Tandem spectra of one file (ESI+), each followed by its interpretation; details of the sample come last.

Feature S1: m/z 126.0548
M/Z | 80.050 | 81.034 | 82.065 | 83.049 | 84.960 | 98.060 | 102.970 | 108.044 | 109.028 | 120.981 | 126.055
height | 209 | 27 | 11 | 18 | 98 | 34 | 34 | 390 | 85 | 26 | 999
label | C5H6N+ (loss of CH2O2) | C5H5O+ (loss of CH3NO) | - | C5H7O+ (loss of HNCO) | - | C5H8NO+ (loss of CO) | - | C6H6NO+ (loss of H2O) | C6H5O2+ (loss of NH3) | - | precursor
Interpretation: Ion formula C6H8NO2+; adduct and structure open. Likely class: Phenols. Elutes at 70 s.

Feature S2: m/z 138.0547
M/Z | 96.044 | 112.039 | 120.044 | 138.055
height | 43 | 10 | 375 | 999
label | C5H6NO+ (loss of C2H2O) | - | C7H6NO+ (loss of H2O) | precursor
Interpretation: Ion formula C7H8NO2+; adduct and structure open. Elutes at 71 s.

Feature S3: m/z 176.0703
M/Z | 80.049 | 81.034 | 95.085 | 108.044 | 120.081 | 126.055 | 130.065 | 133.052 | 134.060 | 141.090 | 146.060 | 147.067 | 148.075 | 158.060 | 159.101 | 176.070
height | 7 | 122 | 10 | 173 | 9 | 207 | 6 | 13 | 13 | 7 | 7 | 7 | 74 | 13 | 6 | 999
label | - | C5H5O+ (loss of C5H5NO) | - | C6H6NO+ (loss of C4H4O) | C8H10N+ (loss of C2O2) | C6H8NO2+ (loss of C4H2) | - | - | C8H8NO+ (loss of C2H2O) | - | - | - | C9H10NO+ (loss of CO) | C10H8NO+ (loss of H2O) | - | precursor
Interpretation: Ion formula C10H10NO2+; adduct and structure open. Elutes at 71 s.

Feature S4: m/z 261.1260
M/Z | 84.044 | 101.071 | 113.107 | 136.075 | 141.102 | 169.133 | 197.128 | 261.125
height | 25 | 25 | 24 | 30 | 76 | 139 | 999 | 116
label | - | - | - | - | C7H13N2O+ | C9H17N2O+ (loss of C2H4O2S) | C10H17N2O2+ (loss of CH4OS) | precursor
Interpretation: C11H21N2O3S+; most likely C11H20N2O3S as [M+H]+. No structure assigned. Likely class: Carboxylic acids and derivatives. Elutes at 72 s.

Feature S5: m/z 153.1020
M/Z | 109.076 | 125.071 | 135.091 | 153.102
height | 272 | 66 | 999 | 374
label | C6H9N2+ (loss of C2H4O) | C6H9N2O+ (loss of C2H4) | C8H11N2+ (loss of H2O) | precursor
Interpretation: Ion formula C8H13N2O+; adduct and structure open. Elutes at 73 s.

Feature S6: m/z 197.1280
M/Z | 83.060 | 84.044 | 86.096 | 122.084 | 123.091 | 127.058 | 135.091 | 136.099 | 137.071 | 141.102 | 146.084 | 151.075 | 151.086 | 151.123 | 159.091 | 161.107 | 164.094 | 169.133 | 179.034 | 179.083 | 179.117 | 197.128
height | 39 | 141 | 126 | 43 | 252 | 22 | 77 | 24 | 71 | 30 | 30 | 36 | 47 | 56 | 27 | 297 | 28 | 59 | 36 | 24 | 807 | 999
label | C4H7N2+ | C4H6NO+ | C5H12N+ | - | C7H11N2+ (loss of C3H6O2) | - | C8H11N2+ (loss of C2H6O2) | - | C7H9N2O+ (loss of C3H8O) | - | - | C9H11O2+ (loss of CH6N2) | C8H11N2O+ (loss of C2H6O) | C9H15N2+ (loss of CH2O2) | - | C10H13N2+ (loss of 2 H2O) | - | C9H17N2O+ (loss of CO) | - | - | C10H15N2O+ (loss of H2O) | precursor
Interpretation: Ion formula C10H17N2O2+; adduct and structure open. Elutes at 76 s.

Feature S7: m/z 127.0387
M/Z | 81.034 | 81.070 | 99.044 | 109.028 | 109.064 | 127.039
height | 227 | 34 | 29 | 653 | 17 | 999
label | C5H5O+ (loss of CH2O2) | - | C5H7O2+ (loss of CO) | C6H5O2+ (loss of H2O) | - | precursor
Interpretation: Ion formula C6H7O3+; adduct and structure open. Elutes at 76 s.

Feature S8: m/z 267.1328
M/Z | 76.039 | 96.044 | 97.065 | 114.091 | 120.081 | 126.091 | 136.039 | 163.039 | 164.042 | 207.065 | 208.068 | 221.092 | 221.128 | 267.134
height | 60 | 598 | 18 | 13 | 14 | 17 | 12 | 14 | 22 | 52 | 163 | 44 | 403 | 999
label | C2H6NO2+ | C5H6NO+ | - | - | - | - | - | - | - | C11H11O4+ (loss of C2H8N2) | - | C11H13N2O3+ (loss of C2H6O) | C12H17N2O2+ (loss of CH2O2) | precursor
Interpretation: C13H19N2O4+; most likely C13H18N2O4 as [M+H]+. No structure assigned. Likely class: Carboxylic acids and derivatives. Elutes at 80 s.

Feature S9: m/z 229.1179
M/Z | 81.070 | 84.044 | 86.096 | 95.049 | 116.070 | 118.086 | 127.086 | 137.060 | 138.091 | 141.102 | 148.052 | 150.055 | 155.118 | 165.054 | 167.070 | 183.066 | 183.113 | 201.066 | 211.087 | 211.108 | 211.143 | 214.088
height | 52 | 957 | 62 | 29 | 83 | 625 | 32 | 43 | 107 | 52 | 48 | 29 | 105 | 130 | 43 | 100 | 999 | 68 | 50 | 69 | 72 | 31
label | - | C4H6NO+ | C5H12N+ | - | C5H10NO2+ | C5H12NO2+ | - | - | C8H12NO+ (loss of C2H5NO3) | - | - | - | C8H15N2O+ (loss of C2H2O3) | - | - | - | C9H15N2O2+ (loss of CH2O2) | - | - | C10H15N2O3+ (loss of H2O) | - | -
Interpretation: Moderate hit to Pyroglutamylvaline, CC(C)C(NC(=O)C1CCC(=O)N1)C(=O)O; C10H16N2O4 as [M+H]+. The formula is firmer than the structure. Compound class: Carboxylic acids and derivatives. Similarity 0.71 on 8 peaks. Elutes at 81 s.

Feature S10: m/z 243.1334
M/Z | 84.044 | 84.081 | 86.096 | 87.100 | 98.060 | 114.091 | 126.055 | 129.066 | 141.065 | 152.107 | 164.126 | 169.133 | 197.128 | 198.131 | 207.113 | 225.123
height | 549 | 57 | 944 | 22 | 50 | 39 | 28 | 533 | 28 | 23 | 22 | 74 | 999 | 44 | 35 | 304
label | C4H6NO+ | C5H10N+ | C5H12N+ | - | C5H8NO+ | - | - | C5H9N2O2+ | - | - | - | C9H17N2O+ (loss of C2H2O3) | C10H17N2O2+ (loss of CH2O2) | - | - | C11H17N2O3+ (loss of H2O)
Interpretation: C11H19N2O4+; most likely C11H18N2O4 as [M+H]+. No structure assigned. Likely class: Carboxylic acids and derivatives. Elutes at 82 s.
Ranked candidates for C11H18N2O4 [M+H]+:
- 0.07 3-(5-butan-2-yl-3,6-dioxopiperazin-2-yl)propanoic acid, CCC(C)C1NC(=O)C(CCC(=O)O)NC1=O
- 0.06 PyroglutamylIsoleucine, CCC(C)C(NC(=O)C1CCC(=O)N1)C(=O)O
- 0.05 Pyroglutamylleucine, CC(C)CC(NC(=O)C1CCC(=O)N1)C(=O)O
- 0.82 not listed

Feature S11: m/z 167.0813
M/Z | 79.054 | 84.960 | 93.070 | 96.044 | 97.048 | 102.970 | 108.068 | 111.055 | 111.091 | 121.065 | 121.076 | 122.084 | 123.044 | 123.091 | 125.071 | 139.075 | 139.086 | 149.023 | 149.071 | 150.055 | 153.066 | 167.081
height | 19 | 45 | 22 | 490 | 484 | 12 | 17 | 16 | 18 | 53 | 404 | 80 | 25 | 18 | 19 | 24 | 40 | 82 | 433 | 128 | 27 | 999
label | - | - | C7H9+ (loss of CH2N2O2) | C5H6NO+ (loss of C3H5NO) | - | - | - | - | - | - | C7H9N2+ (loss of CH2O2) | C7H10N2+• | C7H7O2+ (loss of CH4N2) | - | - | - | C7H11N2O+ (loss of CO) | - | C8H9N2O+ (loss of H2O) | C8H8NO2+ (loss of NH3) | C7H9N2O2+ (loss of CH2) | precursor
Interpretation: C8H11N2O2+; most likely C8H10N2O2 as [M+H]+. No structure assigned. Elutes at 83 s.

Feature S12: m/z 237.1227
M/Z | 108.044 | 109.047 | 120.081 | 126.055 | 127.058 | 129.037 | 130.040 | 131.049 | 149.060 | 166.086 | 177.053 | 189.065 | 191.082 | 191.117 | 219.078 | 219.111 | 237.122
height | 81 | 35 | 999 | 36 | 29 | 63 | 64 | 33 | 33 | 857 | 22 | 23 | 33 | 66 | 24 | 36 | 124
label | C6H6NO+ | - | C8H10N+ | - | - | - | - | - | - | C9H12NO2+ (loss of C3H5NO) | - | - | - | C11H15N2O+ (loss of CH2O2) | - | - | precursor
Interpretation: C12H17N2O3+; most likely C12H16N2O3 as [M+H]+. No structure assigned. Likely class: Carboxylic acids and derivatives. Elutes at 86 s.
Ranked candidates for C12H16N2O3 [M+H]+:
- 0.30 Ala-phe, CC(N)C(=O)NC(Cc1ccccc1)C(=O)O
- 0.70 not listed

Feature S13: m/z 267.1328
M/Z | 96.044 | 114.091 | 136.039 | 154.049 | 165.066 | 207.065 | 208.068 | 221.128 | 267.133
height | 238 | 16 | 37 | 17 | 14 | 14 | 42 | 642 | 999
label | C5H6NO+ | - | C7H6NO2+ | - | - | - | - | C12H17N2O2+ (loss of CH2O2) | precursor
Interpretation: C13H19N2O4+; most likely C13H18N2O4 as [M+H]+. No structure assigned. Likely class: Carboxylic acids and derivatives. Elutes at 86 s.
Ranked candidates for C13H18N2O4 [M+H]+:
- 0.24 4-methyl-2-[(2-pyridin-3-yloxyacetyl)amino]pentanoic acid, CC(C)CC(NC(=O)COc1cccnc1)C(=O)O
- 0.76 not listed

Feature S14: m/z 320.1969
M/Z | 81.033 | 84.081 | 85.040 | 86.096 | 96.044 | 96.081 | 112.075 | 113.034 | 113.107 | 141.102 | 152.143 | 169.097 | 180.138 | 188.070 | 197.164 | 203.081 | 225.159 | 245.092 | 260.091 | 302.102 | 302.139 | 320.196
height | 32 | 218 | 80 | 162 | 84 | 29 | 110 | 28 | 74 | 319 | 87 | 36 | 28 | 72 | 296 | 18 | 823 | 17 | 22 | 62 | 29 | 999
label | - | C5H10N+ | C3H5N2O+ | C5H12N+ | C5H6NO+ | - | C6H10NO+ | - | C6H13N2+ | C7H13N2O+ | C10H18N+ | C8H13N2O2+ | - | C11H10NO2+ | C11H21N2O+ | - | C12H21N2O2+ (loss of C5H5NO) | - | - | - | - | precursor
Interpretation: Ion formula C17H26N3O3+; adduct and structure open. Elutes at 88 s.

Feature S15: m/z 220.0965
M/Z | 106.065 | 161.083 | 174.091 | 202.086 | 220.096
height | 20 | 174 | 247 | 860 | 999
label | - | C10H11NO+• | C11H12NO+ (loss of CH2O2) | C12H12NO2+ (loss of H2O) | precursor
Interpretation: Ion formula C12H14NO3+; adduct and structure open. Elutes at 88 s.

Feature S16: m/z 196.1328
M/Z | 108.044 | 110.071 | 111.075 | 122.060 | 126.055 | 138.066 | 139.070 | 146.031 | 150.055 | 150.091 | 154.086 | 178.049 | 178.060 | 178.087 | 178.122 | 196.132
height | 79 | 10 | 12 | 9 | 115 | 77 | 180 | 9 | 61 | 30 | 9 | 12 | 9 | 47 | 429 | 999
label | C6H6NO+ (loss of C5H12O) | - | - | - | C6H8NO2+ (loss of C5H10) | - | - | - | - | C9H12NO+ (loss of C2H6O) | - | - | - | - | C11H16NO+ (loss of H2O) | precursor
Interpretation: Ion formula C11H18NO2+; adduct and structure open. Elutes at 90 s.

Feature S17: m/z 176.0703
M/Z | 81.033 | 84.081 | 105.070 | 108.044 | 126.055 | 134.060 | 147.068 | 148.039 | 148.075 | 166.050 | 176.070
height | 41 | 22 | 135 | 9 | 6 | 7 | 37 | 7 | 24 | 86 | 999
label | C5H5O+ (loss of C5H5NO) | - | C8H9+ (loss of C2HNO2) | C6H6NO+ (loss of C4H4O) | C6H8NO2+ (loss of C4H2) | C8H8NO+ (loss of C2H2O) | C9H9NO+• | C8H6NO2+ (loss of C2H4) | C9H10NO+ (loss of CO) | - | precursor
Interpretation: Ion formula C10H10NO2+; adduct and structure open. Elutes at 91 s.

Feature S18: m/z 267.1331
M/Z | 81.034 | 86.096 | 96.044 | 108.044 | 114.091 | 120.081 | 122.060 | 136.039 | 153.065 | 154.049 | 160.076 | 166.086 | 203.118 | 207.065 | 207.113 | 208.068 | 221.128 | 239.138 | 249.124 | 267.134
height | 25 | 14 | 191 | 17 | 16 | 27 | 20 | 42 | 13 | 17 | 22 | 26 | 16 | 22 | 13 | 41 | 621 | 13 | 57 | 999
label | C5H5O+ | - | C5H6NO+ | - | - | C8H10N+ | - | C7H6NO2+ | - | - | - | C9H12NO2+ | - | - | - | - | C12H17N2O2+ (loss of CH2O2) | - | C13H17N2O3+ (loss of H2O) | precursor
Interpretation: C13H19N2O4+; most likely C13H18N2O4 as [M+H]+. No structure assigned. Likely class: Carboxylic acids and derivatives. Elutes at 92 s.
Ranked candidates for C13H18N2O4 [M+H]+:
- 0.23 4-methyl-2-[(2-pyridin-3-yloxyacetyl)amino]pentanoic acid, CC(C)CC(NC(=O)COc1cccnc1)C(=O)O
- 0.77 not listed

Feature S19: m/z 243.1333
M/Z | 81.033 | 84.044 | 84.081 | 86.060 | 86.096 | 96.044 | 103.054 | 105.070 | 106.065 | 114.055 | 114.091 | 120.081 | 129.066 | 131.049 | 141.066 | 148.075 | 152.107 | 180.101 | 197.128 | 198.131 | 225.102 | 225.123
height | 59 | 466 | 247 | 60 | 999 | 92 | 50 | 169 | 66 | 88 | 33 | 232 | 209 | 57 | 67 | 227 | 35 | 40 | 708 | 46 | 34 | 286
label | C5H5O+ | C4H6NO+ | C5H10N+ | C4H8NO+ | C5H12N+ | C5H6NO+ | C8H7+ | C8H9+ | C7H8N+ | C5H8NO2+ | - | C8H10N+ | C5H9N2O2+ | C9H7O+ | C6H9N2O2+ | C9H10NO+ (loss of C2H9NO3) | - | - | C10H17N2O2+ (loss of CH2O2) | - | - | C11H17N2O3+ (loss of H2O)
Interpretation: C11H19N2O4+; most likely C11H18N2O4 as [M+H]+. No structure assigned. Likely class: Carboxylic acids and derivatives. Elutes at 93 s.
Ranked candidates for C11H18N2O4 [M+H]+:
- 0.07 3-(5-butan-2-yl-3,6-dioxopiperazin-2-yl)propanoic acid, CCC(C)C1NC(=O)C(CCC(=O)O)NC1=O
- 0.06 PyroglutamylIsoleucine, CCC(C)C(NC(=O)C1CCC(=O)N1)C(=O)O
- 0.05 Pyroglutamylleucine, CC(C)CC(NC(=O)C1CCC(=O)N1)C(=O)O
- 0.82 not listed

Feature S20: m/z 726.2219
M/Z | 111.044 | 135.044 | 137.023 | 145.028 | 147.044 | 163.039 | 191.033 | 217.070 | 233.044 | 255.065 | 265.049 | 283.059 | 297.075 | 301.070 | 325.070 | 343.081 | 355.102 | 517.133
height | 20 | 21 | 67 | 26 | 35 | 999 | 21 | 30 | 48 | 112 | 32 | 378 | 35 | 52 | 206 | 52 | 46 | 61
label | - | - | C7H5O3+ | - | - | C9H7O3+ | - | - | C12H9O5+ | C15H11O4+ | - | C16H11O5+ | - | C16H13O6+ | C18H13O6+ | C18H15O7+ | C16H19O9+ | C25H25O12+
Interpretation: Best ion formula, uncertain: C32H40NO18+. Elutes at 95 s.

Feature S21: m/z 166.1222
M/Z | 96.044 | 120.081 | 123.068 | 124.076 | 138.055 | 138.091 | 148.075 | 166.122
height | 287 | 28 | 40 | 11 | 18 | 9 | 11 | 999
label | C5H6NO+ (loss of C5H10) | C8H10N+ (loss of C2H6O) | C7H9NO+• | - | - | - | - | precursor
Interpretation: Ion formula C10H16NO+; adduct and structure open. Elutes at 96 s.

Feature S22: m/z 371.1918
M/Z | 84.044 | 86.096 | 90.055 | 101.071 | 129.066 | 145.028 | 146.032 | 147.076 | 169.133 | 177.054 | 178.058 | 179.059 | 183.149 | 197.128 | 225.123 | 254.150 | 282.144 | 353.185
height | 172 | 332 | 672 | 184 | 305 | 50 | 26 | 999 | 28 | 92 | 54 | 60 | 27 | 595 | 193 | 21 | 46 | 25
label | C4H6NO+ | C5H12N+ | C3H8NO2+ | C4H9N2O+ | C5H9N2O2+ | C9H5O2+ | - | C5H11N2O3+ | - | C10H9O3+ | - | - | - | C10H17N2O2+ | C11H17N2O3+ | - | C13H20N3O4+ (loss of C3H7NO2) | -
Interpretation: C16H27N4O6+; most likely C16H26N4O6 as [M+H]+. No structure assigned. Likely class: Polypeptides. Elutes at 100 s.
Ranked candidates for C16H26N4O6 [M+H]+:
- 0.13 CCC(C)C(NC(=O)C1CCC(=O)N1)C(=O)NCC(=O)NC(C)C(=O)O (in silico)
- 0.03 CC(C)CC(NC(=O)C1CCC(=O)N1)C(=O)NCC(=O)NC(C)C(=O)O (in silico)
- 0.84 not listed

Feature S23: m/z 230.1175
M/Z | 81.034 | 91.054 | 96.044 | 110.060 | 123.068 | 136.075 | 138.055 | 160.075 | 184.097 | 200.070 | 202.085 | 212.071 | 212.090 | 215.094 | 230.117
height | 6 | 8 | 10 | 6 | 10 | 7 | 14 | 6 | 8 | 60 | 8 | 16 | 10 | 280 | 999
label | - | - | - | - | - | - | C7H8NO2+ (loss of C7H8) | - | - | C12H10NO2+ (loss of C2H6) | - | - | - | C13H13NO2+• | precursor
Interpretation: Best ion formula, uncertain: C14H16NO2+. Elutes at 100 s.

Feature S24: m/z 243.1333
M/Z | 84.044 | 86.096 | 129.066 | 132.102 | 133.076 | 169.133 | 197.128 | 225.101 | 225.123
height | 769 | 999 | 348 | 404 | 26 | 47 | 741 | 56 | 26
label | C4H6NO+ | C5H12N+ | C5H9N2O2+ | C6H14NO2+ | - | C9H17N2O+ (loss of C2H2O3) | C10H17N2O2+ (loss of CH2O2) | - | -
Interpretation: C11H19N2O4+; most likely C11H18N2O4 as [M+H]+. No structure assigned. Likely class: Carboxylic acids and derivatives. Elutes at 101 s.
Ranked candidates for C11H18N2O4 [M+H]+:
- 0.07 3-(5-butan-2-yl-3,6-dioxopiperazin-2-yl)propanoic acid, CCC(C)C1NC(=O)C(CCC(=O)O)NC1=O
- 0.06 PyroglutamylIsoleucine, CCC(C)C(NC(=O)C1CCC(=O)N1)C(=O)O
- 0.05 Pyroglutamylleucine, CC(C)CC(NC(=O)C1CCC(=O)N1)C(=O)O
- 0.82 not listed

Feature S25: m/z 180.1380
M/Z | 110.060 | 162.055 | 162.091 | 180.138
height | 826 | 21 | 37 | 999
label | C6H8NO+ (loss of C5H10) | - | - | precursor
Interpretation: Ion formula C11H18NO+; adduct and structure open. Likely class: Organonitrogen compounds. Elutes at 105 s.

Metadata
Acquired on: Q Exactive
Extract: methanol-water (1:1)
Method: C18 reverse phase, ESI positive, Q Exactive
Run type: standard
Material: coffee stain extract
Project: phase2 1000 teeth
Tags: Teeth, Stains
Accession: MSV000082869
